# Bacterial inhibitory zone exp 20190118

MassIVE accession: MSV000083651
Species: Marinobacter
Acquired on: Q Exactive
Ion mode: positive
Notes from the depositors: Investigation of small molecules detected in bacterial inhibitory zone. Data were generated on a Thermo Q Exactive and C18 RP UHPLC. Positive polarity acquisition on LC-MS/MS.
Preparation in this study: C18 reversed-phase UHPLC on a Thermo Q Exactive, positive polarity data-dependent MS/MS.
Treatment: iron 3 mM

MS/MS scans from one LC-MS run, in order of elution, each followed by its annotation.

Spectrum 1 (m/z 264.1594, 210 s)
91.0543 : 13 <C7H7+>
105.0337 : 14 <C7H5O+>
129.0698 : 8 <C10H9+>
161.0599 : 9 <C10H9O2+>
169.1012 : 54 <C13H13+ (loss of C2H9NO3)>
183.1173 : 10 <C14H15+ (loss of CH7NO3)>
211.1119 : 26 <C15H15O+ (loss of 2 H2O + NH3)>
229.1225 : 100 <C15H17O2+ (loss of H2O + NH3)>
246.0977 : 14
264.1575 : 8 <precursor>
Call: Composition C15H22NO3+; not identified further. (p = 1.00)

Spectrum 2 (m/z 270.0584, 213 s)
91.0543 : 60 <C7H7+>
119.0493 : 100 <C8H7O+>
120.0571 : 16 <C8H8O+•>
137.0598 : 59
214.0688 : 11 <C13H12NS+ (loss of C2O2)>
224.0532 : 19 <C14H10NS+ (loss of CH2O2)>
235.1336 : 9
242.0637 : 13 <C14H12NOS+ (loss of CO)>
252.0483 : 21 <C15H10NOS+ (loss of H2O)>
270.0585 : 55 <precursor>
Call: C15H12NO2S+; most likely C15H11NO2S as [M+H]+. No structure assigned. (p = 0.97).
Ranked candidates for C15H11NO2S [M+H]+: O=C(COc1nc2ccccc2s1)c1ccccc1 (in silico): 0.09; 3-phenacyl-1,3-benzothiazol-2-one, O=C(Cn1c(=O)sc2ccccc21)c1ccccc1: 0.05; none of these: 0.86

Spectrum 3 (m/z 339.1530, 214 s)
107.0492 : 51 <C7H7O+>
151.0326 : 19 <C7H7N2S+>
233.1110 : 100 <C13H17N2S+>
339.1529 : 10 <precursor>
Call: C20H23N2OS+; most likely C20H22N2OS as [M+H]+. No structure assigned. (p = 0.99)

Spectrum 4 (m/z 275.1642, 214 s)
85.0650 : 24 <C5H9O+>
91.0545 : 19 <C7H7+>
105.0335 : 68 <C7H5O+>
107.0492 : 43 <C7H7O+>
109.1013 : 19 <C8H13+>
133.0647 : 40 <C9H9O+>
137.0962 : 100 <C9H13O+>
155.1067 : 56 <C9H15O2+>
257.1546 : 19 <C17H21O2+ (loss of H2O)>
275.1642 : 36 <precursor>
Call: Composition C17H23O3+; not identified further. (p = 1.00)

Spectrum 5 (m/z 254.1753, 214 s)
95.0855 : 18 <C7H11+>
131.0857 : 15 <C10H11+>
159.1172 : 22 <C12H15+ (loss of C2H9NO3)>
191.1068 : 20 <C12H15O2+ (loss of C2H9NO)>
195.1381 : 22 <C12H19O2+ (loss of C2H5NO)>
201.1275 : 71 <C14H17O+ (loss of 2 H2O + NH3)>
219.1383 : 100 <C14H19O2+ (loss of H2O + NH3)>
236.1646 : 39 <C14H22NO2+ (loss of H2O)>
237.1488 : 43 <C14H21O3+ (loss of NH3)>
254.1756 : 39 <precursor>
Call: Composition C14H24NO3+; not identified further. (p = 1.00)

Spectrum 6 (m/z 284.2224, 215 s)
81.0701 : 8 <C6H9+>
93.0701 : 7 <C7H9+>
100.1121 : 100 <C6H14N+>
107.0856 : 7 <C8H11+>
121.1013 : 9 <C9H13+>
139.1117 : 14 <C9H15O+>
149.0963 : 9 <C10H13O+>
249.1493 : 8
266.2124 : 12 <C16H28NO2+ (loss of H2O)>
284.2226 : 66 <precursor>
Call: Composition C16H30NO3+; not identified further. (p = 1.00)

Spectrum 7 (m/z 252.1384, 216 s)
105.0335 : 20 <C7H5O+>
105.0699 : 5 <C8H9+>
129.0697 : 5 <C10H9+>
131.0855 : 51 <C10H11+>
171.1170 : 5 <C13H15+ (loss of C4H3NO)>
181.1013 : 17 <C14H13+ (loss of C3H5NO)>
199.1117 : 28 <C14H15O+ (loss of C3H3N)>
206.1047 : 8
217.1220 : 3
252.1384 : 100 <precursor>
Call: Composition C17H18NO+; not identified further. (p = 0.99)

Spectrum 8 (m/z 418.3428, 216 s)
97.0650 : 5 <C6H9O+>
100.1122 : 30 <C6H14N+>
105.0700 : 4 <C8H9+>
107.0492 : 33 <C7H7O+>
213.0912 : 33 <C14H13O2+>
312.1956 : 24
383.3065 : 20 <C25H39N2O+ (loss of H2O + NH3)>
384.2900 : 8
401.3165 : 46 <C25H41N2O2+ (loss of NH3)>
418.3434 : 100 <precursor>
Call: Composition C25H44N3O2+; not identified further. (p = 0.96)

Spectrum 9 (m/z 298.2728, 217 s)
81.0701 : 25 <C6H9+>
90.0914 : 100 <C4H12NO+>
95.0856 : 41 <C7H11+>
107.0858 : 15 <C8H11+>
109.1013 : 28 <C8H13+>
121.1013 : 19 <C9H13+>
135.1167 : 24 <C10H15+>
235.0750 : 15
263.0705 : 87
298.2739 : 79 <precursor>
Call: Composition C18H36NO2+; not identified further. (p = 0.99)

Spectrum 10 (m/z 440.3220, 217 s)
91.0541 : 7 <C7H7+>
97.0650 : 22 <C6H9O+>
109.0646 : 6 <C7H9O+>
115.0755 : 100 <C6H11O2+>
117.0911 : 92 <C6H13O2+>
147.0810 : 7 <C10H11O+>
173.1172 : 7 <C9H17O3+>
175.1332 : 30 <C9H19O3+>
231.1589 : 14 <C12H23O4+>
233.1757 : 8 <C12H25O4+>
Call: C21H46NO8+; most likely C21H42O8 as [M+NH4]+. No structure assigned. Class: Organooxygen compounds. (p = 0.95).
Ranked candidates for C21H42O8 [M+NH4]+: CC(O)COC(C)COC(C)COC(C)COC(C)COC(C)COCC1CO1 (in silico): 0.13; none of these: 0.87

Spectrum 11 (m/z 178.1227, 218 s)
79.0545 : 10 <C6H7+ (loss of C5H9NO)>
91.0543 : 3 <C7H7+ (loss of C4H9NO)>
119.0492 : 12 <C8H7O+ (loss of C3H9N)>
121.1012 : 6 <C9H13+ (loss of C2H3NO)>
137.0598 : 3
147.0806 : 57 <C10H11O+ (loss of CH5N)>
178.1227 : 100 <precursor>
Call: Composition C11H16NO+; not identified further. (p = 1.00)

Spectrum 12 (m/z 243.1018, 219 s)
91.0543 : 8 <C7H7+>
119.0493 : 37 <C8H7O+>
131.0493 : 6 <C9H7O+>
137.0598 : 12 <C8H9O2+>
169.1013 : 7 <C13H13+ (loss of C2H2O3)>
179.0856 : 9 <C14H11+ (loss of CH2O2 + H2O)>
182.0727 : 5
197.0962 : 20 <C14H13O+ (loss of CH2O2)>
207.0805 : 5 <C15H11O+ (loss of 2 H2O)>
225.0913 : 100 <C15H13O2+ (loss of H2O)>
Call: Composition C15H15O3+; not identified further. Possibly formed in the source. (p = 1.00)

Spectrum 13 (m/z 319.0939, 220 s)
83.0493 : 7 <C5H7O+>
110.0965 : 4 <C7H12N+>
138.0914 : 10 <C8H12NO+>
152.1074 : 3 <C9H14NO+>
184.0789 : 6 <C9H14NOS+>
213.0913 : 8
237.0515 : 8 <C11H13N2S2+ (loss of C5H6O)>
248.0200 : 5 <C12H10NOS2+ (loss of C4H9N)>
263.0309 : 19 <C12H11N2OS2+ (loss of C4H8)>
319.0935 : 100 <precursor>
Call: C16H19N2OS2+; most likely C16H18N2OS2 as [M+H]+. No structure assigned. Class: Benzothiazoles. (p = 0.97)

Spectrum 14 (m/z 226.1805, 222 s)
81.0701 : 16 <C6H9+>
83.0857 : 12 <C6H11+>
95.0856 : 13 <C7H11+>
97.1013 : 10 <C7H13+>
107.0856 : 12 <C8H11+>
121.1012 : 11 <C9H13+>
163.1482 : 18 <C12H19+ (loss of CH5NO2)>
180.1748 : 44 <C12H22N+ (loss of CH2O2)>
208.1697 : 16 <C13H22NO+ (loss of H2O)>
226.1804 : 100 <precursor>
Call: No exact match. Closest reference: Brassylic acid, O=C(O)CCCCCCCCCCCC(=O)O ([M+H-H2O]+ 227.1642), shifted by -0.9840 (+HN -O). Ion formula C13H24NO2+. Probably O replaced by NH (such as acid to amide); the site is not known. The link is tentative.

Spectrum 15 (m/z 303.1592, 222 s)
117.0700 : 60 <C9H9+>
129.0699 : 100 <C10H9+>
131.0856 : 73 <C10H11+>
141.0699 : 96 <C11H9+>
155.0855 : 68 <C12H11+>
167.0857 : 58 <C13H11+>
179.0857 : 49
181.1014 : 91 <C14H13+>
197.0962 : 49 <C14H13O+>
223.1120 : 52 <C16H15O+ (loss of C2H8O3)>
Call: Composition C18H23O4+; not identified further. (p = 1.00)

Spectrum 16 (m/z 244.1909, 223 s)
81.0700 : 8 <C6H9+>
83.0856 : 6 <C6H11+>
95.0855 : 7 <C7H11+>
107.0855 : 5 <C8H11+>
163.1481 : 15 <C12H19+ (loss of CH7NO3)>
180.1747 : 28 <C12H22N+ (loss of CH2O2 + H2O)>
181.1586 : 6 <C12H21O+ (loss of CH5NO2)>
198.1851 : 5 <C12H24NO+ (loss of CH2O2)>
208.1695 : 6 <C13H22NO+ (loss of 2 H2O)>
226.1802 : 100 <C13H24NO2+ (loss of H2O)>
Call: C13H26NO3+; most likely C13H25NO3 as [M+H]+. No structure assigned. Class: Fatty Acyls. (p = 0.99).
Ranked candidates for C13H25NO3 [M+H]+: 13-amino-13-oxotridecanoic acid, NC(=O)CCCCCCCCCCCC(=O)O (in silico): 0.21; none of these: 0.79

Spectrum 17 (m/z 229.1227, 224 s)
105.0335 : 15 <C7H5O+>
124.0216 : 20
129.0699 : 12 <C10H9+>
145.0647 : 15 <C10H9O+ (loss of C5H8O)>
169.1011 : 20 <C13H13+ (loss of C2H4O2)>
171.0806 : 23 <C12H11O+ (loss of C3H6O)>
183.1169 : 13 <C14H15+ (loss of CH2O2)>
211.0756 : 20
211.1117 : 22 <C15H15O+ (loss of H2O)>
229.1223 : 100 <precursor>
Call: Composition C15H17O2+; not identified further. (p = 1.00)

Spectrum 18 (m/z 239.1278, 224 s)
76.0218 : 10
104.0165 : 12
105.0336 : 100 <C7H5O+>
117.0910 : 4 <C6H13O2+>
123.0804 : 5
163.0755 : 98 <C10H11O2+ (loss of C3H8O2)>
Call: C13H19O4+; most likely C13H18O4 as [M+H]+. No structure assigned. Class: Benzene and substituted derivatives. (p = 0.96)

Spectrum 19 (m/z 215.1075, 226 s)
95.0492 : 15 <C6H7O+>
97.0650 : 17 <C6H9O+>
105.0337 : 30 <C7H5O+>
109.0649 : 35 <C7H9O+>
123.0805 : 28
137.0599 : 31 <C8H9O2+ (loss of C6H6)>
155.0855 : 32 <C12H11+ (loss of C2H4O2)>
169.1016 : 13 <C13H13+ (loss of CH2O2)>
197.0963 : 52 <C14H13O+ (loss of H2O)>
215.1071 : 100 <precursor>
Call: Composition C14H15O2+; not identified further. (p = 0.92)

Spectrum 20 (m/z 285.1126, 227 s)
85.0651 : 8 <C5H9O+>
105.0336 : 11 <C7H5O+>
211.1117 : 14 <C15H15O+ (loss of C2H2O3)>
221.0966 : 8 <C16H13O+ (loss of CH2O2 + H2O)>
224.0834 : 28 <C15H12O2+•>
239.1069 : 100 <C16H15O2+ (loss of CH2O2)>
240.1957 : 7
267.1019 : 98 <C17H15O3+ (loss of H2O)>
268.1903 : 6
285.1115 : 6 <precursor>
Call: C17H17O4+; most likely C17H16O4 as [M+H]+. No structure assigned. (p = 0.96)

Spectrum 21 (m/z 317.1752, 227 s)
105.0335 : 39 <C7H5O+>
117.0700 : 34 <C9H9+>
129.0699 : 48 <C10H9+>
141.0698 : 44 <C11H9+>
169.1013 : 58 <C13H13+>
179.0857 : 53
181.1013 : 55 <C14H13+>
197.0962 : 100 <C14H13O+>
223.1118 : 51 <C16H15O+ (loss of C3H10O3)>
241.1227 : 48 <C16H17O2+ (loss of C3H8O2)>
Call: Composition C19H25O4+; not identified further. (p = 1.00)

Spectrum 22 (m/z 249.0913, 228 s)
91.0543 : 4 <C7H7+>
103.0543 : 71 <C8H7+>
115.0543 : 4 <C9H7+>
131.0492 : 100 <C9H7O+>
193.1014 : 10 <C15H13+ (loss of C2O2)>
203.0860 : 6 <C16H11+ (loss of CH2O2)>
221.0964 : 19 <C16H13O+ (loss of CO)>
231.0809 : 13 <C17H11O+ (loss of H2O)>
234.0678 : 5
249.0912 : 39 <precursor>
Call: Composition C17H13O2+; not identified further. (p = 1.00)

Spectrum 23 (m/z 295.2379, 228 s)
83.0858 : 8 <C6H11+>
86.0602 : 7 <C4H8NO+>
107.0492 : 12 <C7H7O+>
114.0551 : 52 <C5H8NO2+>
196.1334 : 100 <C11H18NO2+ (loss of C6H13N)>
231.0808 : 6
237.1100 : 10
259.0760 : 10
277.0865 : 9
295.2384 : 33 <precursor>
Call: Composition C17H31N2O2+; not identified further. This ion alone may not settle the call. (p = 0.92)

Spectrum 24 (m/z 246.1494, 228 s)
91.0543 : 27 <C7H7+>
98.0965 : 10 <C6H12N+>
119.0492 : 100 <C8H7O+>
136.0757 : 7 <C8H10NO+>
137.0598 : 28 <C8H9O2+>
147.0442 : 6 <C9H7O2+ (loss of C6H13N)>
151.1119 : 6 <C10H15O+ (loss of C5H5NO)>
169.0863 : 6
218.1541 : 82 <C14H20NO+ (loss of CO)>
246.1499 : 21 <precursor>
Call: Composition C15H20NO2+; not identified further. This ion alone may not settle the call. (p = 0.91)

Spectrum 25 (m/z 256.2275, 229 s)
81.0701 : 6 <C6H9+>
83.0857 : 12 <C6H11+>
97.1013 : 8 <C7H13+>
100.1122 : 100 <C6H14N+>
121.1012 : 9 <C9H13+>
139.1118 : 15 <C9H15O+>
156.1385 : 11 <C9H18NO+>
210.1855 : 6
238.2167 : 32 <C15H28NO+ (loss of H2O)>
256.2274 : 96 <precursor>
Call: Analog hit: 3-hydroxynonanoyl amylamine | CCCCCCC(O)CC(=O)NCCCCC | [M+H]+ | delta +12.0000 | +C. Ion C15H30NO2+, neutral C15H29NO2. The formula is firmer than the structure.

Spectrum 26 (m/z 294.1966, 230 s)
94.0652 : 6 <C6H8N+>
100.1121 : 5 <C6H14N+>
119.0605 : 14 <C7H7N2+>
147.0803 : 2 <C8H9N3+•>
176.0167 : 5
195.0917 : 7 <C13H11N2+ (loss of C6H13N)>
212.1184 : 22 <C13H14N3+ (loss of C6H10)>
226.8937 : 3
276.1060 : 5
294.1968 : 100 <precursor>
Call: C19H24N3+; most likely C19H23N3 as [M+H]+. No structure assigned. (p = 0.98)

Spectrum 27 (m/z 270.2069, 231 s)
83.0857 : 8 <C6H11+>
88.0759 : 13 <C4H10NO+>
100.1121 : 15 <C6H14N+>
107.0854 : 7 <C8H11+>
124.1122 : 13 <C8H14N+>
131.0857 : 10 <C10H11+>
152.1069 : 25 <C9H14NO+>
170.1177 : 100 <C9H16NO2+>
252.1961 : 42 <C15H26NO2+ (loss of H2O)>
253.2407 : 6
Call: C15H28NO3+; most likely C15H27NO3 as [M+H]+. No structure assigned. (p = 0.94)

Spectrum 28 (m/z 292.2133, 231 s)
81.0701 : 76 <C6H9+>
85.0649 : 39 <C5H9O+>
95.0856 : 79 <C7H11+>
99.0805 : 46 <C6H11O+>
109.1012 : 8 <C8H13+>
137.1325 : 23 <C10H17+>
155.1431 : 100 <C10H19O+>
215.1644 : 34 <C12H23O3+ (loss of C2H7NO2)>
231.1017 : 16
239.1068 : 6
Call: C14H30NO5+; most likely C14H26O5 as [M+NH4]+. No structure assigned. (p = 0.90)

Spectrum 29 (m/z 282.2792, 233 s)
95.0856 : 24 <C7H11+>
97.1013 : 32 <C7H13+>
107.0856 : 32 <C8H11+>
109.1013 : 41 <C8H13+>
121.1013 : 29 <C9H13+>
135.1169 : 33 <C10H15+>
149.1326 : 29 <C11H17+>
191.1794 : 24
209.1902 : 72 <C14H25O+ (loss of C4H11N)>
282.2793 : 100 <precursor>
Call: Composition C18H36NO+; not identified further. (p = 0.98)

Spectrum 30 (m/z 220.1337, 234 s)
83.0858 : 3 <C6H11+>
120.0445 : 12 <C7H6NO+>
138.0550 : 23 <C7H8NO2+ (loss of C6H10)>
150.1277 : 2 <C10H16N+ (loss of C3H2O2)>
158.1258 : 2
178.1225 : 3 <C11H16NO+ (loss of C2H2O)>
202.1226 : 11 <C13H16NO+ (loss of H2O)>
220.1335 : 100 <precursor>
Call: C13H18NO2+; most likely C13H17NO2 as [M+H]+. No structure assigned. (p = 0.95)

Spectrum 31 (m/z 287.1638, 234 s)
91.0543 : 29 <C7H7+>
97.0649 : 39 <C6H9O+>
105.0336 : 89 <C7H5O+>
117.0699 : 30 <C9H9+>
129.0701 : 31 <C10H9+>
131.0857 : 31 <C10H11+>
143.0857 : 42 <C11H11+>
227.1064 : 27 <C15H15O2+ (loss of C3H8O)>
269.1537 : 100 <C18H21O2+ (loss of H2O)>
287.1641 : 54 <precursor>
Call: Composition C18H23O3+; not identified further. (p = 0.98)

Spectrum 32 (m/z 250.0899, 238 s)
204.0844 : 32 <C12H14NS+ (loss of CH2O2)>
232.0794 : 100 <C13H14NOS+ (loss of H2O)>
250.0899 : 64 <precursor>
Call: C13H16NO2S+; most likely C13H15NO2S as [M+H]+. No structure assigned. Class: Benzothiazoles. (p = 0.99).
Ranked candidates for C13H15NO2S [M+H]+: 6-(1,3-benzothiazol-2-yl)hexanoic acid, O=C(O)CCCCCc1nc2ccccc2s1 (in silico): 0.19; none of these: 0.81

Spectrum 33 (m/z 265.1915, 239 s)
83.0857 : 18 <C6H11+>
101.0347 : 81 <C3H5N2O2+>
133.0651 : 5 <C9H9O+>
183.1130 : 75 <C9H15N2O2+ (loss of C6H10)>
247.1125 : 4
265.1914 : 100 <precursor>
Call: Composition C15H25N2O2+; not identified further. (p = 0.97)

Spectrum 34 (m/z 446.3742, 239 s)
368.3312 : 3 <C26H42N+ (loss of CH6N2O2)>
411.3373 : 23 <C27H43N2O+ (loss of H2O + NH3)>
412.3213 : 6
429.3479 : 42 <C27H45N2O2+ (loss of NH3)>
446.3745 : 100 <precursor>
Call: Composition C27H48N3O2+; not identified further. (p = 0.99)

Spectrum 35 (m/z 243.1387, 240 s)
91.0543 : 12 <C7H7+>
95.0856 : 27 <C7H11+>
105.0336 : 35 <C7H5O+>
105.0699 : 13 <C8H9+>
123.0805 : 61
133.0648 : 14 <C9H9O+>
147.0805 : 100 <C10H11O+ (loss of C6H8O)>
175.0754 : 35 <C11H11O2+ (loss of C5H8)>
225.0914 : 8
243.1384 : 13 <precursor>
Call: Composition C16H19O2+; not identified further. (p = 0.91)

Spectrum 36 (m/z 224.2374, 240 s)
81.0701 : 12 <C6H9+>
83.0856 : 4 <C6H11+>
95.0856 : 41 <C7H11+>
109.1013 : 21 <C8H13+>
113.9639 : 6
141.9588 : 4
149.0235 : 4
150.0269 : 9
159.9693 : 5
224.2376 : 100 <precursor>
Call: Composition C15H30N+; not identified further. (p = 1.00)

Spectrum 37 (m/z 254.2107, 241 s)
100.1122 : 99 <C6H14N+>
107.0492 : 14 <C7H7O+>
109.1013 : 35 <C8H13+>
155.1068 : 12 <C9H15O2+ (loss of C6H13N)>
159.1169 : 8 <C12H15+ (loss of C3H13NO2)>
172.1332 : 8 <C9H18NO2+ (loss of C6H10)>
173.1177 : 28
201.1274 : 8
219.1380 : 10
254.2120 : 100 <precursor>
Call: Composition C15H28NO2+; not identified further. (p = 0.99)

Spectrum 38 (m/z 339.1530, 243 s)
107.0492 : 24 <C7H7O+>
151.0326 : 23 <C7H7N2S+>
233.1110 : 100 <C13H17N2S+>
339.1530 : 35 <precursor>
Call: C20H23N2OS+; most likely C20H22N2OS as [M+H]+. No structure assigned. (p = 0.99)
